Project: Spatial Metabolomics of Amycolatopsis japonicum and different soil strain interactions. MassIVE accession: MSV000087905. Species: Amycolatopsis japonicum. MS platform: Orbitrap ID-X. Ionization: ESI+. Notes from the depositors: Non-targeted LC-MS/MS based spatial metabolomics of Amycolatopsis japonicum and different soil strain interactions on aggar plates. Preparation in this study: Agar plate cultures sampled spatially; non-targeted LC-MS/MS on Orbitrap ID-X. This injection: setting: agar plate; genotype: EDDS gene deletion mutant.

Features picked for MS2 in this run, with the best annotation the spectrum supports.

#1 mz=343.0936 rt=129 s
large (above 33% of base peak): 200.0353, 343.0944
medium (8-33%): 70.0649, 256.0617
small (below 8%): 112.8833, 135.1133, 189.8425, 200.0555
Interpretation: Ion C12H20N2NaO6S+, likely [M+Na]+ of C12H20N2O6S; structure open. Class: Carboxylic acids and derivatives. This ion alone may not settle the call.

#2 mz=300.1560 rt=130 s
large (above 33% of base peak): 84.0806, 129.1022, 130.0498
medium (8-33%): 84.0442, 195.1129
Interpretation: Composition C13H22N3O5+; not identified further.
Possible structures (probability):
  CC(=O)NC(CCC(=O)NC1CCCCNC1=O)C(=O)O as [M+H]+ (in silico) (0.19)
  CC(=O)NC(CCC(=O)O)C(=O)NC(CCCCN)C(=O)O as [M+H-H2O]+ (0.10)
  none of these (0.71)

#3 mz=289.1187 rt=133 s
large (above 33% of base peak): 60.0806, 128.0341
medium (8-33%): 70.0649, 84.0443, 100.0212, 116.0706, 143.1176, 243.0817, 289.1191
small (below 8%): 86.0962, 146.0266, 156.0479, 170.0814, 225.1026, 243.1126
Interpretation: Ion formula probably C15H17N2O4+.

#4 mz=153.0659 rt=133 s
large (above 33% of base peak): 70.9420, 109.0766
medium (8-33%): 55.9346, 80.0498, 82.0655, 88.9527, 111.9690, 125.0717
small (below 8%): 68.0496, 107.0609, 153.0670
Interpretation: Ion C7H9N2O2+, likely [M+H]+ of C7H8N2O2; structure open.

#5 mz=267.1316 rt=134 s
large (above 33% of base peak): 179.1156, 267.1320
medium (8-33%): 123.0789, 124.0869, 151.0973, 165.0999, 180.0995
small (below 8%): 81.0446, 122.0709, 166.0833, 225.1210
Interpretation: Ion C11H20N2NaO4+, likely [M+Na]+ of C11H20N2O4; structure open. Class: Carboxylic acids and derivatives.
Possible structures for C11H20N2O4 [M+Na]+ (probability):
  CC(=O)NCCCCCC(NC(C)=O)C(=O)O (in silico) (0.08)
  CC(=O)NC(CCCCN(C)C(C)=O)C(=O)O (in silico) (0.07)
  none of these (0.85)

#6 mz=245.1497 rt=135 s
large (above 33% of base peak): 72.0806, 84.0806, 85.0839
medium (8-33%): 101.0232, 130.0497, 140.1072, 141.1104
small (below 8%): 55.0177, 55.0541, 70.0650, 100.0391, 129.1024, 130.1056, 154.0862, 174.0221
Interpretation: Ion C11H21N2O4+, likely [M+H]+ of C11H20N2O4; structure open. Class: Carboxylic acids and derivatives.

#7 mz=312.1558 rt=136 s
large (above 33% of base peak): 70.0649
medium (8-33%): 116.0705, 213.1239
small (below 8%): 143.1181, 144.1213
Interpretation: Ion C14H22N3O5+, likely [M+H]+ of C14H21N3O5; structure open. Class: Polypeptides.
Possible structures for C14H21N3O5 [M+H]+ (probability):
  CC(=O)NCC(=O)N1CCCC1C(=O)N1CCCC1C(=O)O (in silico) (0.20)
  none of these (0.80)

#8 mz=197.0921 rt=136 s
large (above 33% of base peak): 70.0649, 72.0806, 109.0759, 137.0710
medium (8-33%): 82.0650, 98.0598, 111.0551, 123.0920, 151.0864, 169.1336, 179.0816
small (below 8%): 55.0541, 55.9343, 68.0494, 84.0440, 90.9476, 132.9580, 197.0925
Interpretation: Composition C9H13N2O3+; not identified further.

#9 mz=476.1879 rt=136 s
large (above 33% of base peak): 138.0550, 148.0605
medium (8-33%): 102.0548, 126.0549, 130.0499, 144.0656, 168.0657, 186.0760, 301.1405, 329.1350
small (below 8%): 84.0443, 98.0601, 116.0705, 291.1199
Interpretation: Putatively (anNAM)-Ae (C19H29N3O11, [M+H]+): CC(=O)NC1C2OCC(O2)C(O)C1OC(C)C(=O)NC(C)C(=O)NC(CCC(=O)O)C(=O)O. Class: Organic acids and derivatives / Carboxylic acids and derivatives.

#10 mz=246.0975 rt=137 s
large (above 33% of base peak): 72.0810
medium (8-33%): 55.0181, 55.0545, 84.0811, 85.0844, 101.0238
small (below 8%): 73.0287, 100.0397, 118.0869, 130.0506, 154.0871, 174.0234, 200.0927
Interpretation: Ion C10H16NO6+, likely [M+H]+ of C10H15NO6; structure open. Class: Carboxylic acids and derivatives.
Possible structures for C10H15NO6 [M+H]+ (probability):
  CC(C)C(NC(=O)CCC(=O)C(=O)O)C(=O)O (in silico) (0.07)
  2-formamido-3-oxo-2-propan-2-ylhexanedioic acid, CC(C)C(NC=O)(C(=O)O)C(=O)CCC(=O)O (0.04)
  CC(C)C(NC(=O)C(=O)CCC(=O)O)C(=O)O (in silico) (0.03)
  none of these (0.86)

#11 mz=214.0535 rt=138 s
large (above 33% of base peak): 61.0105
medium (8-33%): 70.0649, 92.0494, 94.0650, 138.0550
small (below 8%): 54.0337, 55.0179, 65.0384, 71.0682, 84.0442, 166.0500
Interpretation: Peaks explained: 94.0650 C6H8N+, 92.0494 C6H6N+, 61.0105 C2H5S+. Composition C9H12NO3S+; not identified further.

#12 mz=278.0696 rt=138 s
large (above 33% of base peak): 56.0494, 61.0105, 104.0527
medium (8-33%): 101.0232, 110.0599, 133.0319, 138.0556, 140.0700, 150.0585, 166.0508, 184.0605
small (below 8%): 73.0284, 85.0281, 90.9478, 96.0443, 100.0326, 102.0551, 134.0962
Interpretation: Ion C10H16NO6S+, likely [M+H]+ of C10H15NO6S; structure open. Class: Carboxylic acids and derivatives.
Possible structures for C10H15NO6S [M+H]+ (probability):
  CSCCC(NC(=O)CCC(=O)C(=O)O)C(=O)O (in silico) (0.11)
  CSCCC(NC(=O)C(=O)CCC(=O)O)C(=O)O (in silico) (0.05)
  none of these (0.84)

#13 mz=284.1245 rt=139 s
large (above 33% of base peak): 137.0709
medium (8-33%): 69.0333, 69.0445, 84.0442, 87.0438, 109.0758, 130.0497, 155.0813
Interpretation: Fragments: 137.0709 C7H9N2O+, 87.0438 C4H7O2+, 84.0442 C4H6NO+, 69.0333 C4H5O+. Composition C12H18N3O5+; not identified further. Class: Carboxylic acids and derivatives.

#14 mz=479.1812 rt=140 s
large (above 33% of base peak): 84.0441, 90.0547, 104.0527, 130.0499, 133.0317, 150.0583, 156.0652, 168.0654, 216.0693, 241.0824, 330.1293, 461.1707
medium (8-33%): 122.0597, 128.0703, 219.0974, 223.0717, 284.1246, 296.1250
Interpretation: Assigned ions: 330.1293 C13H20N3O7+, 156.0652 C7H10NO3+, 150.0583 C5H12NO2S+, 84.0441 C4H6NO+. Ion C18H31N4O9S+, likely [M+H]+ of C18H30N4O9S; structure open. Class: Carboxylic acids and derivatives.
Possible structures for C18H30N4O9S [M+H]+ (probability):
  CSCCC(NC(=O)CCC(NC(=O)C(N)CCC(=O)NC(C)C(=O)O)C(=O)O)C(=O)O (in silico) (0.08)
  CSCCC(NC(=O)CCC(N)C(=O)NC(CCC(=O)NC(C)C(=O)O)C(=O)O)C(=O)O (in silico) (0.05)
  none of these (0.87)

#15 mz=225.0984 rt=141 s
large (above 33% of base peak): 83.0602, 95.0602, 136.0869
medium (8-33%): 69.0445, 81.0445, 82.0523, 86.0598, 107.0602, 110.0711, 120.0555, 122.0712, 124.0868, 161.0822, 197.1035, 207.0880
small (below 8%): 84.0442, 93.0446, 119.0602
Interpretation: Ion C9H13N4O3+, likely [M+H]+ of C9H12N4O3; structure open. Class: Carboxylic acids and derivatives.

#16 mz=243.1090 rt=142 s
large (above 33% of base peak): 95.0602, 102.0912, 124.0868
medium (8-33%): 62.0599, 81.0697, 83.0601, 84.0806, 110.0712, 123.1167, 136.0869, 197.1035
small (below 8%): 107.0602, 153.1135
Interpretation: Main product ions: 102.0912 C5H12NO+, 95.0602 C5H7N2+. Composition C9H15N4O4+; not identified further. Class: Carboxylic acids and derivatives.

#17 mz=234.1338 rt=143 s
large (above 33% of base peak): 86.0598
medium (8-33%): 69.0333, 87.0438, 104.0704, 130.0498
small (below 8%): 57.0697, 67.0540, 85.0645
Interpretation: Neutral formula C10H19NO5 ([M+H]+); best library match Hopantenic acid, SMILES CC(C)(CO)C(O)C(=O)NCCCC(=O)O. Compound class: Carboxylic acids and derivatives.

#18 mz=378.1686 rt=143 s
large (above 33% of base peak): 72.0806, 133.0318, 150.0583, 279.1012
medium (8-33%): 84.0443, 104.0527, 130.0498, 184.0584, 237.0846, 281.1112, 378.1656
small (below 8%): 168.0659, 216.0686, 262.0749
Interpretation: Ion C15H28N3O6S+, likely [M+H]+ of C15H27N3O6S; structure open. Class: Carboxylic acids and derivatives.
Possible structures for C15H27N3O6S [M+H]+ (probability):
  CSCCC(NC(=O)CCC(NC(=O)C(N)C(C)C)C(=O)O)C(=O)O (in silico) (0.22)
  none of these (0.78)

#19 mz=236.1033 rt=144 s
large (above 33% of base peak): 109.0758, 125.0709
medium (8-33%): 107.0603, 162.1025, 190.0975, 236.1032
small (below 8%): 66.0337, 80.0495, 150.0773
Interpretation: Fragments: 190.0975 C10H12N3O+, 162.1025 C9H12N3+, 125.0709 C6H9N2O+, 109.0758 C6H9N2+, 107.0603 C6H7N2+, 66.0337 C4H4N+. Ion C11H14N3O3+, likely [M+H]+ of C11H13N3O3; structure open.
Possible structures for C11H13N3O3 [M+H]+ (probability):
  Cc1cnc(CN2C(=O)CCC2C(=O)O)cn1 (in silico) (0.14)
  Cc1nccnc1CN1C(=O)CCC1C(=O)O (in silico) (0.03)
  none of these (0.83)

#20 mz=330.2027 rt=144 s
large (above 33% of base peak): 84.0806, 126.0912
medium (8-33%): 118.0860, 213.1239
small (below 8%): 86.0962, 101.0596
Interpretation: Ion C15H28N3O5+, likely [M+H]+ of C15H27N3O5; structure open. Class: Carboxylic acids and derivatives.
Possible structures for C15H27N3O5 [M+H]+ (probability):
  CC(=O)NCCCCC(NC(C)=O)C(=O)NC(C(=O)O)C(C)C (in silico) (0.14)
  none of these (0.86)

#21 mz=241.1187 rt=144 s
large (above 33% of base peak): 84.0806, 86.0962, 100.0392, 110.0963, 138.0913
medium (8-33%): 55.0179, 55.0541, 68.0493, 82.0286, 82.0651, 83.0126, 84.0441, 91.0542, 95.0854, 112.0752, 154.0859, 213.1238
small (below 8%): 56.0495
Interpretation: Composition C11H17N2O4+; not identified further. Class: Carboxylic acids and derivatives.

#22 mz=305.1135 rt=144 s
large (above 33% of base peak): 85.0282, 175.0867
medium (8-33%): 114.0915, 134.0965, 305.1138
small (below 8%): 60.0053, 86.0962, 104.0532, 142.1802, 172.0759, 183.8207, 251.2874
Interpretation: Ion formula probably C15H17N2O5+. This ion alone may not settle the call.

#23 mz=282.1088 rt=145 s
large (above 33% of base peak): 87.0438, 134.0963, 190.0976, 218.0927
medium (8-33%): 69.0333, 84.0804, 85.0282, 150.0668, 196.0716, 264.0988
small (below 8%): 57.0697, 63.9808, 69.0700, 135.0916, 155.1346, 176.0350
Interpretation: Ion C12H16N3O5+, likely [M+H]+ of C12H15N3O5; structure open.

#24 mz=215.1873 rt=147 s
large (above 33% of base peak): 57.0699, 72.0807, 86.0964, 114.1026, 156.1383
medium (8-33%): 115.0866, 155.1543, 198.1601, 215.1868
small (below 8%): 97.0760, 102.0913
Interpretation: Assigned ions: 156.1383 C9H18NO+, 57.0699 C4H9+. Ion C10H23N4O+, likely [M+H]+ of C10H22N4O; structure open.
Possible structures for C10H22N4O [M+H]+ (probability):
  CC(C)CC(=O)NCCCCNC(=N)N (in silico) (0.10)
  N-[4-(diaminomethylideneamino)butyl]pentanamide, CCCCC(=O)NCCCCNC(=N)N (in silico) (0.03)
  none of these (0.87)

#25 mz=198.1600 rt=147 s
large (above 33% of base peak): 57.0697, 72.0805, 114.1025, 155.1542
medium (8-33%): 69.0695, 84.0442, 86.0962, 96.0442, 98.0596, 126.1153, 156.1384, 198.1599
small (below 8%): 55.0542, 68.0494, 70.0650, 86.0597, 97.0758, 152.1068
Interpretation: Composition C10H20N3O+; not identified further. This ion alone may not settle the call.

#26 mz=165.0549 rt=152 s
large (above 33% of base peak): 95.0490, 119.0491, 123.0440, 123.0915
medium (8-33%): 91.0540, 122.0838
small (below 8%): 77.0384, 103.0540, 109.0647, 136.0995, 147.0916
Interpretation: Peaks explained: 123.0440 C7H7O2+, 119.0491 C8H7O+, 103.0540 C8H7+, 95.0490 C6H7O+, 91.0540 C7H7+, 77.0384 C6H5+. Composition C9H9O3+; not identified further.

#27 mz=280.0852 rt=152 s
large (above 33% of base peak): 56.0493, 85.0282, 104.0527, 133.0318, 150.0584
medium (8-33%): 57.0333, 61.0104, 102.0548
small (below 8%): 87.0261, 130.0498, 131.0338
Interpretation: Peaks explained: 150.0584 C5H12NO2S+, 133.0318 C5H9O2S+, 104.0527 C4H10NS+, 85.0282 C4H5O2+, 61.0104 C2H5S+, 56.0493 C3H6N+. Ion C10H18NO6S+, likely [M+H]+ of C10H17NO6S; structure open. Class: Carboxylic acids and derivatives.
Possible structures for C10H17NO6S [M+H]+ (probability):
  CSCCC(NC(=O)CCC(O)C(=O)O)C(=O)O (in silico) (0.20)
  none of these (0.80)

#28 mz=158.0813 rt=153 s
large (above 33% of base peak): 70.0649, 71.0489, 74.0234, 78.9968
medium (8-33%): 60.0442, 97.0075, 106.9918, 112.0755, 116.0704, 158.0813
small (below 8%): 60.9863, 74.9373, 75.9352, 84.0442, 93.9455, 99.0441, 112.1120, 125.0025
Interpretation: Composition C7H12NO3+; not identified further.

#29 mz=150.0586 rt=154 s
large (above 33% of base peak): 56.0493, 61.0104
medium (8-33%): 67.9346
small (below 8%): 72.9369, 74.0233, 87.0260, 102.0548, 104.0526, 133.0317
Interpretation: The precursor loses CH2O2 (formic acid (or H2O + CO)) to 104.0526. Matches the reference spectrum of Methionine. Formula C5H11NO2S, ion [M+H]+, structure CSCCC(N)C(=O)O. Compound class: Carboxylic acids and derivatives. Possibly an in-source product of 27.
